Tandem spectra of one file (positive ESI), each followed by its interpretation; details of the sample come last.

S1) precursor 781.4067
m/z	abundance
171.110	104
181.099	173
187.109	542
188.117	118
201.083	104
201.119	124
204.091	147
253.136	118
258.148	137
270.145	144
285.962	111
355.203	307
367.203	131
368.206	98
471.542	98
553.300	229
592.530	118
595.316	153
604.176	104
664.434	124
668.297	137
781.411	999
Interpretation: Unknown. RT 2.0 min.

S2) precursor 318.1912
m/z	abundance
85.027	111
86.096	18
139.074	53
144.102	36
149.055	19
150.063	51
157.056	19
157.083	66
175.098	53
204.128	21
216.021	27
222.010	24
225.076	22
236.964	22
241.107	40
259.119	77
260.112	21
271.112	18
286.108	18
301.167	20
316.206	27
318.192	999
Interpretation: Level 3: CAR 8:1;O2 | C15H27NO6 | [M+H]+. RT 2.1 min.
Peak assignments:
85.027 C4H5O2+
86.096 C5H12N+
139.074 C8H11O2+
144.102 C7H14NO2+
241.107 C12H17O5+ (loss of C3H11NO)
259.119 C12H19O6+ (loss of C3H9N)
260.112 C11H18NO6+ (loss of C4H10)
318.192 precursor

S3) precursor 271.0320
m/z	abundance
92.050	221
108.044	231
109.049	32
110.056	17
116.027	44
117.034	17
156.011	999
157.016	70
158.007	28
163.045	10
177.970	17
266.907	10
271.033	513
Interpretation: sulfamethizole, C9H10N4O2S2, [M+H]+, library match (level 2). SMILES Cc1nnc(NS(=O)(=O)c2ccc(N)cc2)s1. (Benzenoids / Benzene and substituted derivatives). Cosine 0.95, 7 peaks. RT 2.2 min.
Peak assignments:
92.050 C6H6N+
108.044 C6H6NO+
116.027 C3H6N3S+
156.011 C6H6NO2S+
271.033 precursor

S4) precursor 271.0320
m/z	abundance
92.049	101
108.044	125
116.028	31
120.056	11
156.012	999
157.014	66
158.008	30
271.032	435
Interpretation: [M+H]+, C9H10N4O2S2, Cc1nnc(NS(=O)(=O)c2ccc(N)cc2)s1, sulfamethizole [level 2]. Belongs to Benzenoids > Benzene and substituted derivatives. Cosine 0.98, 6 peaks. RT 2.2 min.
Peak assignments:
92.049 C6H6N+
108.044 C6H6NO+
116.028 C3H6N3S+
156.012 C6H6NO2S+
271.032 precursor

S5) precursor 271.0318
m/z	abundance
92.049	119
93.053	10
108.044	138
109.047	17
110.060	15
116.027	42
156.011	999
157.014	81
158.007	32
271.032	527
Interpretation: Putatively sulfamethizole (C9H10N4O2S2, [M+H]+): Cc1nnc(NS(=O)(=O)c2ccc(N)cc2)s1. Compound class: Benzenoids > Benzene and substituted derivatives. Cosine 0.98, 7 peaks. RT 2.2 min.
Peak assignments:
92.049 C6H6N+
108.044 C6H6NO+
116.027 C3H6N3S+
156.011 C6H6NO2S+
271.032 precursor

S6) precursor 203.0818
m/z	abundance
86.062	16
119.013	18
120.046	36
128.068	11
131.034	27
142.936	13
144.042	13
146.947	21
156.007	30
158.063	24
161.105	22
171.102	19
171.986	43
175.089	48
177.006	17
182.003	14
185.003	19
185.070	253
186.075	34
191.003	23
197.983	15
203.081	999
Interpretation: Likely formula C11H10N2O2 ([M+H]+, ion C11H11N2O2+). (p = 0.92). RT 2.2 min.
Ranked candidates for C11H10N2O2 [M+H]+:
Vasicinone, O=c1c2ccccc2nc2n1CCC2O (9%)
3-acetyl-4-methyl-1H-1,7-naphthyridin-2-one, CC(=O)c1c(C)c2ccncc2[nH]c1=O (3%)
something else (88%)
Peak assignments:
185.070 C11H9N2O+ (loss of H2O)
203.081 precursor

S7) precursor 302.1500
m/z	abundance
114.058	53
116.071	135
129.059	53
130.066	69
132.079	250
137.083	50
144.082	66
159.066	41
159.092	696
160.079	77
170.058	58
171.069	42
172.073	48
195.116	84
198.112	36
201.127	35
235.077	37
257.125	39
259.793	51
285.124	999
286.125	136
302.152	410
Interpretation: Formula C16H19N3O3, ion [M+H]+. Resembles trp-pro (NC(Cc1c[nH]c2ccccc12)C(=O)N1CCCC1C(=O)O) but not peak for peak; possibly an isomer. Belongs to Organic acids and derivatives / Carboxylic acids and derivatives. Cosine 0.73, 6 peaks. RT 2.3 min.
Peak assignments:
132.079 C9H10N+
159.092 C10H11N2+
285.124 C16H17N2O3+ (loss of NH3)
302.152 precursor

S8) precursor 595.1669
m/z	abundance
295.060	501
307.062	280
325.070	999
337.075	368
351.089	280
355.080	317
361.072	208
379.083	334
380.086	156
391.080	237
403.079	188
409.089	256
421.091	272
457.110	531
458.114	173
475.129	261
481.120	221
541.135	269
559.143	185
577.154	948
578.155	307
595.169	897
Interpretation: Vicenin 2, C27H30O15, [M+H]+, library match (level 2). SMILES O=c1cc(-c2ccc(O)cc2)oc2c(C3OC(CO)C(O)C(O)C3O)c(O)c(C3OC(CO)C(O)C(O)C3O)c(O)c12. (Phenylpropanoids and polyketides / Flavonoids). RT 2.3 min.
Peak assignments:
295.060 C17H11O5+
307.062 C18H11O5+
325.070 C18H13O6+
337.075 C12H17O11+
355.080 C19H15O7+
457.110 C23H21O10+
541.135 C27H25O12+ (loss of 3 H2O)
559.143 C27H27O13+ (loss of 2 H2O)
577.154 C27H29O14+ (loss of H2O)
595.169 precursor

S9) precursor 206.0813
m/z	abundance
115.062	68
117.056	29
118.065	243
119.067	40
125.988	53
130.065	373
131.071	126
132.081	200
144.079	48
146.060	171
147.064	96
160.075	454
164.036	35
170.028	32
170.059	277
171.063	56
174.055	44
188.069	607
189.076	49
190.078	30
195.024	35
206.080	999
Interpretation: [M+H]+ of Indolelactic acid (C11H11NO3); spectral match. O=C(O)C(O)Cc1c[nH]c2ccccc12 Stereochemistry is not determined. Class: Indoles and derivatives. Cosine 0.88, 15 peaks. RT 2.6 min.
Peak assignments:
118.065 C8H8N+ (loss of C3H4O3)
130.065 C9H8N+ indolylmethyl (quinolinium)
132.081 C9H10N+ (loss of C2H2O3)
146.060 C9H8NO+ (loss of C2H4O2)
160.075 C10H10NO+ (loss of CH2O2)
170.059 C11H8NO+ (loss of 2 H2O)
188.069 C11H10NO2+ (loss of H2O)
206.080 precursor

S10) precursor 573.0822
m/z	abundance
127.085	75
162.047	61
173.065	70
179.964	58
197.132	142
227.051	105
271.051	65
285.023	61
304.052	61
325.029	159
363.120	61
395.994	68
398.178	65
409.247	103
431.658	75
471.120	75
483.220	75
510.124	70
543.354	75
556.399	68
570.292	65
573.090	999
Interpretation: No annotation. RT 2.9 min.

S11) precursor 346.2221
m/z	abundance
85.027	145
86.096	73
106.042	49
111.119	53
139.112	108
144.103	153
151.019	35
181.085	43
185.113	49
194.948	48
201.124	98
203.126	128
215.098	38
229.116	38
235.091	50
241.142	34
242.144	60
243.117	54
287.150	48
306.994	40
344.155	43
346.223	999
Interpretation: [M+H]+ of CAR 10:1;O2, C17H31NO6 (rule-based lipid annotation). RT 2.9 min.
Peak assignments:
85.027 C4H5O2+
86.096 C5H12N+
139.112 C9H15O+
144.103 C7H14NO2+
181.085 C10H13O3+
203.126 C10H19O4+
241.142 C13H21O4+
287.150 C14H23O6+ (loss of C3H9N)
346.223 precursor

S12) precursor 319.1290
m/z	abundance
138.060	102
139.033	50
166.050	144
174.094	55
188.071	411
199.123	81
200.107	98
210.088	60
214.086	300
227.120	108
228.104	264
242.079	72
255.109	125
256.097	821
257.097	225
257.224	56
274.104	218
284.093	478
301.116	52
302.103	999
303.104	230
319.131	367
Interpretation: Ion formula C16H19N2O5+; adduct and structure open. (p = 0.98). RT 3.2 min.
Peak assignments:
166.050 C8H8NO3+
188.071 C11H10NO2+
199.123 C13H15N2+
200.107 C13H14NO+
214.086 C13H12NO2+
256.097 C15H14NO3+ (loss of CH5NO2)
284.093 C16H14NO4+ (loss of H2O + NH3)
301.116 C16H17N2O4+ (loss of H2O)
302.103 C16H16NO5+ (loss of NH3)
319.131 precursor

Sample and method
Organism: Homo sapiens
Acquired on: impact
Extract: ethanol-water (9:1)
Material: feces
Time: day 18
Clinical group: healthy
Method: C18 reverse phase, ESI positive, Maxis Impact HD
Dataset: Malawi Legume Study
